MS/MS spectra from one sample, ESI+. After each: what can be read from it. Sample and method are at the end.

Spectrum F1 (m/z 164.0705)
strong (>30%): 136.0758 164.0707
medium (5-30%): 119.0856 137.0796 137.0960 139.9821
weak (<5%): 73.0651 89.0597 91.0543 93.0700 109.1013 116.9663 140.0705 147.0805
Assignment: The ion is C9H10NO2+. Confidence 0.95. RT 169 s.
Assigned peaks: 91.0543: C7H7+ loss of C2H3NO2; 93.0700: C7H9+ loss of C2HNO2; 136.0758: C8H10NO+ loss of CO; 164.0707: C9H10NO2+ (precursor)

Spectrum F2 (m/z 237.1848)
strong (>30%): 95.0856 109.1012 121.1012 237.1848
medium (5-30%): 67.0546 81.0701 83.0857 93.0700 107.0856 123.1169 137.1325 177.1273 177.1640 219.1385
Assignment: The ion is C15H25O2+. Confidence 1.00. RT 164 s.
Assigned peaks: 67.0546: C5H7+; 81.0701: C6H9+; 83.0857: C6H11+; 93.0700: C7H9+; 95.0856: C7H11+; 107.0856: C8H11+; 109.1012: C8H13+; 123.1169: C9H15+; 137.1325: C10H17+; 177.1273: C12H17O+ loss of C3H8O; 177.1640: C13H21+ loss of C2H4O2; 237.1848: C15H25O2+ (precursor)

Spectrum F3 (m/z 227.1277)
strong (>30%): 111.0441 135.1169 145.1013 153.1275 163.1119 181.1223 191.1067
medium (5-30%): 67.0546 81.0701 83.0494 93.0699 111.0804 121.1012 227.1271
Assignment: C12H19O4+; most likely C12H18O4 as [M+H]+. No structure assigned. Confidence 0.83. RT 180 s.
Assigned peaks: 67.0546: C5H7+; 81.0701: C6H9+; 83.0494: C5H7O+; 93.0699: C7H9+; 111.0441: C6H7O2+; 111.0804: C7H11O+; 135.1169: C10H15+ loss of C2H4O4; 145.1013: C11H13+ loss of CH6O4; 153.1275: C10H17O+ loss of C2H2O3; 163.1119: C11H15O+ loss of CH2O2 + H2O; 181.1223: C11H17O2+ loss of CH2O2; 191.1067: C12H15O2+ loss of 2 H2O; 227.1271: C12H19O4+ (precursor)

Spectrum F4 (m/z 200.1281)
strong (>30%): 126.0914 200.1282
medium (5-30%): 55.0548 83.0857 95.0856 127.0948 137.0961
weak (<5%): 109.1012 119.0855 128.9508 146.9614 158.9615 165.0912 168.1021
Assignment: C10H18NO3+; most likely C10H17NO3 as [M+H]+. No structure assigned. Confidence 0.95. RT 168 s.
Assigned peaks: 55.0548: C4H7+; 83.0857: C6H11+; 95.0856: C7H11+; 119.0855: C9H11+ loss of CH7NO3; 126.0914: C7H12NO+ loss of C3H6O2; 137.0961: C9H13O+ loss of CH5NO2; 200.1282: C10H18NO3+ (precursor)

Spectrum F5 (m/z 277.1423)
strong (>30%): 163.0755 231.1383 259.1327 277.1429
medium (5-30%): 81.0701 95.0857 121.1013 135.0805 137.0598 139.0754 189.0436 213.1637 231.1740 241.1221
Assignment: The ion is C16H21O4+. Confidence 1.00. RT 184 s.
Assigned peaks: 81.0701: C6H9+; 95.0857: C7H11+; 135.0805: C9H11O+; 137.0598: C8H9O2+; 139.0754: C8H11O2+; 163.0755: C10H11O2+; 231.1383: C15H19O2+ loss of CH2O2; 241.1221: C16H17O2+ loss of 2 H2O; 259.1327: C16H19O3+ loss of H2O; 277.1429: C16H21O4+ (precursor)

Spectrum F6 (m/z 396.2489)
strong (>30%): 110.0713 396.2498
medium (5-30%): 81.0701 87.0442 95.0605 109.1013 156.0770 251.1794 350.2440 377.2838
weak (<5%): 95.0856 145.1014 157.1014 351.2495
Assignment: C20H34N3O5+; most likely C20H33N3O5 as [M+H]+. No structure assigned. Class: Carboxylic acids and derivatives. Confidence 0.93. RT 172 s.
Ranked candidates for C20H33N3O5 [M+H]+: 0.13 O=C(O)CCCCCCCCCCCCC(=O)NC(Cc1cnc[nH]1)C(=O)O (in silico); 0.03 CCCCCCCCCCOC(=O)CCC(=O)NC(Cc1cnc[nH]1)C(=O)O (in silico); 0.84 something else
Assigned peaks: 81.0701: C6H9+; 87.0442: C4H7O2+; 95.0605: C5H7N2+; 95.0856: C7H11+; 109.1013: C8H13+; 110.0713: C5H8N3+; 145.1014: C11H13+; 156.0770: C6H10N3O2+; 157.1014: C12H13+; 251.1794: C19H23+; 350.2440: C19H32N3O3+ loss of CH2O2; 396.2498: C20H34N3O5+ (precursor)

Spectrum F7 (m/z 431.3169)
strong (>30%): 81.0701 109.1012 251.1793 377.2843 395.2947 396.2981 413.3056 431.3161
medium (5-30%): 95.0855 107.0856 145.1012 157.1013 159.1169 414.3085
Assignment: The ion is C27H43O4+. Confidence 1.00. RT 170 s.
Assigned peaks: 81.0701: C6H9+; 95.0855: C7H11+; 107.0856: C8H11+; 109.1012: C8H13+; 145.1012: C11H13+; 157.1013: C12H13+; 159.1169: C12H15+; 377.2843: C27H37O+ loss of 3 H2O; 395.2947: C27H39O2+ loss of 2 H2O; 413.3056: C27H41O3+ loss of H2O; 431.3161: C27H43O4+ (precursor)

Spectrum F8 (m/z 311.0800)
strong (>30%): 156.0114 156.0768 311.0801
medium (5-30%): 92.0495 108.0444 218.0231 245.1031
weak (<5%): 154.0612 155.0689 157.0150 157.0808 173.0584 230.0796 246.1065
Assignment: C12H14N4O4S, seen as [M+H]+. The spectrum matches Sulfadimethoxine, COc1cc(NS(=O)(=O)c2ccc(N)cc2)nc(OC)n1 (MSI level 2). Could also be Sulfadoxine (COc1ncnc(NS(=O)(=O)c2ccc(N)cc2)c1OC). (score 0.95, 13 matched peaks). RT 185 s.
Assigned peaks: 92.0495: C6H6N+; 108.0444: C6H6NO+; 154.0612: C6H8N3O2+; 156.0114: C6H6NO2S+; 156.0768: C6H10N3O2+; 218.0231: C6H8N3O4S+ loss of C6H7N; 245.1031: C12H13N4O2+ loss of H2O2S; 311.0801: C12H15N4O4S+ (precursor)

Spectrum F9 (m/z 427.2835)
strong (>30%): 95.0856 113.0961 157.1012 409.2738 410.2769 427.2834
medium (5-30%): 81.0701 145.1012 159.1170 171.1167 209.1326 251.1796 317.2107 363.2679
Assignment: The ion is C27H39O4+. Class: Steroids and steroid derivatives. Confidence 1.00. RT 175 s.
Assigned peaks: 81.0701: C6H9+; 95.0856: C7H11+; 113.0961: C7H13O+; 145.1012: C11H13+; 157.1012: C12H13+; 159.1170: C12H15+; 171.1167: C13H15+; 209.1326: C16H17+; 251.1796: C19H23+; 317.2107: C20H29O3+; 363.2679: C26H35O+ loss of CH2O2 + H2O; 409.2738: C27H37O3+ loss of H2O; 427.2834: C27H39O4+ (precursor)

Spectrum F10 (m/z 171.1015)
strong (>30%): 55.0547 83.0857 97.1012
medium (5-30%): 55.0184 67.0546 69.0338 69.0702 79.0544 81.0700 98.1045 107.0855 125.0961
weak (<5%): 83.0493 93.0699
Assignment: The ion is C9H15O3+. Class: Lactones. Confidence 1.00. RT 165 s.
Assigned peaks: 55.0184: C3H3O+; 55.0547: C4H7+; 67.0546: C5H7+; 69.0338: C4H5O+; 69.0702: C5H9+; 79.0544: C6H7+ loss of C3H8O3; 81.0700: C6H9+ loss of C3H6O3; 83.0493: C5H7O+ loss of C4H8O2; 83.0857: C6H11+ loss of C3H4O3; 93.0699: C7H9+ loss of C2H6O3; 97.1012: C7H13+ loss of C2H2O3; 107.0855: C8H11+ loss of CH2O2 + H2O; 125.0961: C8H13O+ loss of CH2O2

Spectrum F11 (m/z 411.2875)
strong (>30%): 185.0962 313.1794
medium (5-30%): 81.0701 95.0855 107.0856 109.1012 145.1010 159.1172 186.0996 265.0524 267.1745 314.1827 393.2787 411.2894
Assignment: The ion is C27H39O3+. May be an in-source fragment. Confidence 0.91. RT 183 s.
Assigned peaks: 81.0701: C6H9+; 95.0855: C7H11+; 107.0856: C8H11+; 109.1012: C8H13+; 145.1010: C11H13+; 159.1172: C12H15+; 185.0962: C13H13O+; 267.1745: C19H23O+; 313.1794: C20H25O3+ loss of C7H14; 393.2787: C27H37O2+ loss of H2O; 411.2894: C27H39O3+ (precursor)

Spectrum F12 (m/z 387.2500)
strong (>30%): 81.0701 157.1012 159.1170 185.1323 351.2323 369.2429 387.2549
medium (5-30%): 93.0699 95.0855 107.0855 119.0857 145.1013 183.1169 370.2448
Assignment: The ion is C24H35O4+. Class: Steroids and steroid derivatives. Confidence 1.00. RT 181 s.
Assigned peaks: 81.0701: C6H9+; 93.0699: C7H9+; 95.0855: C7H11+; 107.0855: C8H11+; 119.0857: C9H11+; 145.1013: C11H13+; 157.1012: C12H13+; 159.1170: C12H15+; 183.1169: C14H15+; 185.1323: C14H17+; 351.2323: C24H31O2+ loss of 2 H2O; 369.2429: C24H33O3+ loss of H2O; 387.2549: C24H35O4+ (precursor)

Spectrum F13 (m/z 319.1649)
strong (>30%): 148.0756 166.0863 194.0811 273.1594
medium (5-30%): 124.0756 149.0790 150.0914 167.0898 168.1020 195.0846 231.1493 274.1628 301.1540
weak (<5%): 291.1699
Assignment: C17H23N2O4+; most likely C17H22N2O4 as [M+H]+. No structure assigned. Confidence 0.96. RT 178 s.
Assigned peaks: 124.0756: C7H10NO+; 148.0756: C9H10NO+; 150.0914: C9H12NO+; 166.0863: C9H12NO2+; 168.1020: C9H14NO2+; 194.0811: C10H12NO3+; 231.1493: C14H19N2O+ loss of C3H4O3; 273.1594: C16H21N2O2+ loss of CH2O2; 291.1699: C16H23N2O3+ loss of CO; 301.1540: C17H21N2O3+ loss of H2O

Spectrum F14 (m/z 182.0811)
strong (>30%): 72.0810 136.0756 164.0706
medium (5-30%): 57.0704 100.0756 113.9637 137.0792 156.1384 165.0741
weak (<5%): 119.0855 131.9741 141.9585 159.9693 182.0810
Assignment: The ion is C9H12NO3+. Confidence 0.99. RT 172 s.
Assigned peaks: 57.0704: C4H9+; 100.0756: C5H10NO+ loss of C4H2O2; 136.0756: C8H10NO+ loss of CH2O2; 164.0706: C9H10NO2+ loss of H2O; 182.0810: C9H12NO3+ (precursor)

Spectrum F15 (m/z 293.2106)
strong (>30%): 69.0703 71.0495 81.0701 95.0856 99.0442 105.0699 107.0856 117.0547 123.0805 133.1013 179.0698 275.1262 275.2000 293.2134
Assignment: The ion is C18H29O3+. Confidence 1.00. RT 175 s.
Assigned peaks: 69.0703: C5H9+; 71.0495: C4H7O+; 81.0701: C6H9+; 95.0856: C7H11+; 99.0442: C5H7O2+; 105.0699: C8H9+; 107.0856: C8H11+; 117.0547: C5H9O3+; 123.0805: C8H11O+; 133.1013: C10H13+; 179.0698: C10H11O3+; 275.2000: C18H27O2+ loss of H2O; 293.2134: C18H29O3+ (precursor)

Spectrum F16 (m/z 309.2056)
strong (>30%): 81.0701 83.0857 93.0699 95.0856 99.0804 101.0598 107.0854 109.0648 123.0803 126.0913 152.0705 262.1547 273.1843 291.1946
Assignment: The ion is C18H29O4+. Confidence 0.96. RT 180 s.
Assigned peaks: 81.0701: C6H9+; 83.0857: C6H11+; 93.0699: C7H9+; 95.0856: C7H11+; 99.0804: C6H11O+; 101.0598: C5H9O2+; 107.0854: C8H11+; 109.0648: C7H9O+; 123.0803: C8H11O+; 262.1547: C16H22O3+•; 273.1843: C18H25O2+ loss of 2 H2O; 291.1946: C18H27O3+ loss of H2O

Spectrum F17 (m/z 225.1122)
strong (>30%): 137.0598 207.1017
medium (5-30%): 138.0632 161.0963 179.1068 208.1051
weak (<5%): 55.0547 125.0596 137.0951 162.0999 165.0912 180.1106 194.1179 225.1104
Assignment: C12H17O4+; most likely C12H16O4 as [M+H]+. No structure assigned. Confidence 0.97. RT 170 s.
Assigned peaks: 137.0598: C8H9O2+ loss of C4H8O2; 161.0963: C11H13O+ loss of CH2O2 + H2O; 179.1068: C11H15O2+ loss of CH2O2; 207.1017: C12H15O3+ loss of H2O; 225.1104: C12H17O4+ (precursor)

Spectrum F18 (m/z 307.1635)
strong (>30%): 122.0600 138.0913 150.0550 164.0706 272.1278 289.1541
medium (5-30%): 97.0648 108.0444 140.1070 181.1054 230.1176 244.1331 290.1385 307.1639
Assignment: The ion is C16H23N2O4+. Confidence 0.98. RT 177 s.
Assigned peaks: 97.0648: C6H9O+; 108.0444: C6H6NO+; 122.0600: C7H8NO+; 138.0913: C8H12NO+; 140.1070: C8H14NO+; 150.0550: C8H8NO2+; 164.0706: C9H10NO2+; 230.1176: C14H16NO2+ loss of C2H7NO2; 244.1331: C15H18NO2+ loss of CH5NO2; 272.1278: C16H18NO3+ loss of H2O + NH3; 289.1541: C16H21N2O3+ loss of H2O; 290.1385: C16H20NO4+ loss of NH3; 307.1639: C16H23N2O4+ (precursor)

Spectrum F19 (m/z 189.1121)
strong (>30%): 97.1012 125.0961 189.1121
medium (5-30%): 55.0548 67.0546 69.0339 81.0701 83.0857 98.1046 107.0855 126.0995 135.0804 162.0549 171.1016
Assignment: [M+H]+ of Azelaic acid (C9H16O4); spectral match. O=C(O)CCCCCCCC(=O)O In shorthand, FA 9:1;O2. RT 165 s.
Assigned peaks: 55.0548: C4H7+; 67.0546: C5H7+; 69.0339: C4H5O+; 81.0701: C6H9+; 83.0857: C6H11+; 97.1012: C7H13+ loss of C2H4O4; 107.0855: C8H11+ loss of CH6O4; 125.0961: C8H13O+ loss of CH2O2 + H2O; 135.0804: C9H11O+ loss of 3 H2O; 171.1016: C9H15O3+ loss of H2O; 189.1121: C9H17O4+ (precursor)

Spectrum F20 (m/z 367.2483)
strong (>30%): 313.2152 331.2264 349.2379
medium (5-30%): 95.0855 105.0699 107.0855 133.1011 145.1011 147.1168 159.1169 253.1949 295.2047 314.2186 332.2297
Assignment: C21H35O5+; most likely C21H34O5 as [M+H]+. No structure assigned. Class: Steroids and steroid derivatives. Confidence 0.97. RT 176 s.
Ranked candidates for C21H34O5 [M+H]+: 0.36 Cortolone, CC12CCC(O)CC1CCC1C2C(=O)CC2(C)C1CCC2(O)C(O)CO; 0.03 CC12CC(=O)C3C(CCC4C(O)C(O)CCC43C)C1CCC2C(O)CO (in silico); 0.61 something else
Assigned peaks: 95.0855: C7H11+; 105.0699: C8H9+; 107.0855: C8H11+; 133.1011: C10H13+; 145.1011: C11H13+; 147.1168: C11H15+; 159.1169: C12H15+; 253.1949: C19H25+; 295.2047: C21H27O+ loss of H8O4; 313.2152: C21H29O2+ loss of 3 H2O; 331.2264: C21H31O3+ loss of 2 H2O; 349.2379: C21H33O4+ loss of H2O

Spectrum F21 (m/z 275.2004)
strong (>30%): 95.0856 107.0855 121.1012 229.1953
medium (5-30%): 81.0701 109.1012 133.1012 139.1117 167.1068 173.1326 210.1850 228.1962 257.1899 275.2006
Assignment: The ion is C18H27O2+. Confidence 1.00. RT 179 s.
Assigned peaks: 81.0701: C6H9+; 95.0856: C7H11+; 107.0855: C8H11+; 109.1012: C8H13+; 133.1012: C10H13+; 139.1117: C9H15O+; 167.1068: C10H15O2+; 173.1326: C13H17+; 229.1953: C17H25+ loss of CH2O2; 257.1899: C18H25O+ loss of H2O; 275.2006: C18H27O2+ (precursor)

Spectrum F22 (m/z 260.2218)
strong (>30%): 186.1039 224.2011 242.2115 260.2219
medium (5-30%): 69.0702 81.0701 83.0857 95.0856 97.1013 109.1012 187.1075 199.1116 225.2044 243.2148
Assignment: C14H30NO3+; most likely C14H29NO3 as [M+H]+. No structure assigned. Confidence 0.96. RT 179 s.
Assigned peaks: 69.0702: C5H9+; 81.0701: C6H9+; 83.0857: C6H11+; 95.0856: C7H11+; 97.1013: C7H13+; 109.1012: C8H13+; 224.2011: C14H26NO+ loss of 2 H2O; 242.2115: C14H28NO2+ loss of H2O; 260.2219: C14H30NO3+ (precursor)

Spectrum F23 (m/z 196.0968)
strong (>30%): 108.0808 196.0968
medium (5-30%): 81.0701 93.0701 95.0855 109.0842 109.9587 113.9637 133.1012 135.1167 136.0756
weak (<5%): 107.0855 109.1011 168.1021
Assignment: C10H14NO3+; most likely C10H13NO3 as [M+H]+. No structure assigned. Confidence 0.94. RT 161 s.
Assigned peaks: 81.0701: C6H9+; 93.0701: C7H9+; 95.0855: C7H11+; 107.0855: C8H11+ loss of C2H3NO3; 108.0808: C7H10N+ loss of C3H4O3; 109.1011: C8H13+ loss of C2HNO3; 136.0756: C8H10NO+ loss of C2H4O2; 168.1021: C9H14NO2+ loss of CO; 196.0968: C10H14NO3+ (precursor)

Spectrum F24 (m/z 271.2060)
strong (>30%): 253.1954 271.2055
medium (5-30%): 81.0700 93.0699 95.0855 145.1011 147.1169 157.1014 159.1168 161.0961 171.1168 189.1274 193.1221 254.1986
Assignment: The ion is C19H27O+. Confidence 1.00. RT 189 s.
Assigned peaks: 81.0700: C6H9+; 93.0699: C7H9+; 95.0855: C7H11+; 145.1011: C11H13+; 147.1169: C11H15+; 157.1014: C12H13+; 159.1168: C12H15+; 161.0961: C11H13O+; 171.1168: C13H15+; 189.1274: C13H17O+ loss of C6H10; 253.1954: C19H25+ loss of H2O; 271.2055: C19H27O+ (precursor)

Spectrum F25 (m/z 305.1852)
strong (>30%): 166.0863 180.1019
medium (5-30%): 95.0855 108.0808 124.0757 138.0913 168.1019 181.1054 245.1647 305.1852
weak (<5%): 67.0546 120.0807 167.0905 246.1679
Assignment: The ion is C17H25N2O3+. Confidence 0.98. RT 170 s.
Assigned peaks: 95.0855: C7H11+; 108.0808: C7H10N+; 124.0757: C7H10NO+; 138.0913: C8H12NO+; 166.0863: C9H12NO2+; 168.1019: C9H14NO2+; 180.1019: C10H14NO2+; 245.1647: C15H21N2O+ loss of C2H4O2; 305.1852: C17H25N2O3+ (precursor)

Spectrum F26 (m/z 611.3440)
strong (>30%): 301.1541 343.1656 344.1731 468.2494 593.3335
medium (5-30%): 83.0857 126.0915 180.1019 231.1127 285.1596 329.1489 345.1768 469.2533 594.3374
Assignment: C33H47N4O7+; most likely C33H46N4O7 as [M+H]+. No structure assigned. Confidence 0.97. RT 186 s.
Assigned peaks: 83.0857: C6H11+; 126.0915: C7H12NO+; 180.1019: C10H14NO2+; 231.1127: C13H15N2O2+; 285.1596: C17H21N2O2+; 301.1541: C17H21N2O3+; 329.1489: C18H21N2O4+; 343.1656: C19H23N2O4+; 344.1731: C19H24N2O4+•; 468.2494: C26H34N3O5+; 593.3335: C33H45N4O6+ loss of H2O

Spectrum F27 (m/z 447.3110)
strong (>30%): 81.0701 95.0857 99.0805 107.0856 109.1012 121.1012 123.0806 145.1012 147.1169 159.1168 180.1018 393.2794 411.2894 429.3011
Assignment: The ion is C27H43O5+. Confidence 1.00. RT 182 s.
Assigned peaks: 81.0701: C6H9+; 95.0857: C7H11+; 99.0805: C6H11O+; 107.0856: C8H11+; 109.1012: C8H13+; 123.0806: C8H11O+; 145.1012: C11H13+; 147.1169: C11H15+; 159.1168: C12H15+; 393.2794: C27H37O2+ loss of 3 H2O; 411.2894: C27H39O3+ loss of 2 H2O; 429.3011: C27H41O4+ loss of H2O

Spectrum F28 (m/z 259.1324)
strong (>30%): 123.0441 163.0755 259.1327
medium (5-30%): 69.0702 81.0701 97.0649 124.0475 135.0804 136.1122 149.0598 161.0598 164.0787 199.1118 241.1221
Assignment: The ion is C16H19O3+. Confidence 0.99. RT 188 s.
Assigned peaks: 69.0702: C5H9+; 81.0701: C6H9+; 97.0649: C6H9O+; 123.0441: C7H7O2+; 135.0804: C9H11O+; 149.0598: C9H9O2+; 161.0598: C10H9O2+ loss of C6H10O; 163.0755: C10H11O2+ loss of C6H8O; 199.1118: C14H15O+ loss of C2H4O2; 241.1221: C16H17O2+ loss of H2O; 259.1327: C16H19O3+ (precursor)

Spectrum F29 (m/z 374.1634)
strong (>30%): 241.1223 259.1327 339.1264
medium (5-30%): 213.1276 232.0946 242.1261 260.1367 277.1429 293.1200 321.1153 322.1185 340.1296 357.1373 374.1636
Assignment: C17H28NO6S+; most likely C17H24O6S as [M+NH4]+. No structure assigned. Confidence 0.96. RT 176 s.
Assigned peaks: 213.1276: C15H17O+; 241.1223: C16H17O2+; 259.1327: C16H19O3+; 277.1429: C16H21O4+ loss of CH7NO2S; 293.1200: C16H21O3S+ loss of CH7NO3; 321.1153: C17H21O4S+ loss of 2 H2O + NH3; 339.1264: C17H23O5S+ loss of H2O + NH3; 357.1373: C17H25O6S+ loss of NH3; 374.1636: C17H28NO6S+ (precursor)

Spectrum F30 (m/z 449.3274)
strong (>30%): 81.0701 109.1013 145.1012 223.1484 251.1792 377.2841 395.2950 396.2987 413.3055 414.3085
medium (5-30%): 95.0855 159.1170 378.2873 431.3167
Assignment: The ion is C27H45O5+. Confidence 1.00. RT 171 s.
Assigned peaks: 81.0701: C6H9+; 95.0855: C7H11+; 109.1013: C8H13+; 145.1012: C11H13+; 159.1170: C12H15+; 223.1484: C17H19+; 377.2841: C27H37O+ loss of H8O4; 395.2950: C27H39O2+ loss of 3 H2O; 413.3055: C27H41O3+ loss of 2 H2O; 431.3167: C27H43O4+ loss of H2O

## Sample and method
Organism or sample type: Rattus norvegicus
Acquired on: Q Exactive
Study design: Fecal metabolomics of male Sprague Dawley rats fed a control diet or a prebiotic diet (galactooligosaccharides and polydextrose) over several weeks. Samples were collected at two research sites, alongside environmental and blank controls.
Material: feces
Project: ONR RatStudy
Keywords: Sleep Deprivation
